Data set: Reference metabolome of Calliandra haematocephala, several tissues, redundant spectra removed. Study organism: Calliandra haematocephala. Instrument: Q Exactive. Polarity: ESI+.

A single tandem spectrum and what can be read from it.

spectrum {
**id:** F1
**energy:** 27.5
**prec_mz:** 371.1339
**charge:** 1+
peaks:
69.034 (rel. int. 72) = C4H5O+, 70.057 (rel. int. 45), 81.034 (rel. int. 44) = C5H5O+
81.071 (rel. int. 44) = C6H9+, 85.029 (rel. int. 185) = C4H5O2+, 95.050 (rel. int. 178) = C6H7O+
97.029 (rel. int. 51) = C5H5O2+, 99.045 (rel. int. 53) = C5H7O2+, 107.086 (rel. int. 48) = C8H11+
109.102 (rel. int. 40) = C8H13+, 127.039 (rel. int. 42) = C6H7O3+, 153.018 (rel. int. 329) = C7H5O4+
153.091 (rel. int. 61) = C9H13O2+, 165.018 (rel. int. 99) = C8H5O4+, 167.071 (rel. int. 52) = C9H11O3+
191.034 (rel. int. 76) = C10H7O4+ loss of C7H16O5, 191.070 (rel. int. 59) = C11H11O3+ loss of C6H12O6, 191.143 (rel. int. 75) = C13H19O+ loss of C4H4O8
195.029 (rel. int. 130) = C9H7O5+ loss of C8H16O4, 209.081 (rel. int. 1000) = C11H13O4+ loss of C6H10O5, 209.152 (rel. int. 70)
221.081 (rel. int. 166) = C12H13O4+ loss of C5H10O5, 231.029 (rel. int. 65), 233.080 (rel. int. 65) = C13H13O4+ loss of C4H10O5
251.092 (rel. int. 119) = C13H15O5+ loss of C4H8O4, 275.091 (rel. int. 116) = C15H15O5+ loss of C2H8O4, 287.091 (rel. int. 79) = C16H15O5+ loss of CH8O4
317.102 (rel. int. 50) = C17H17O6+ loss of 3 H2O
}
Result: Likely formula C17H22O9 ([M+H]+, ion C17H23O9+).
Structure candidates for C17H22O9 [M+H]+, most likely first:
- CC1(C)CC(=O)c2c(O)cc(OC3OC(CO)C(O)C(O)C3O)cc2O1 (in silico), p=9%
- CC1(C)CC(=O)c2c(OC3OC(CO)C(O)C(O)C3O)cc(O)cc2O1 (in silico), p=3%
- other, p=88%
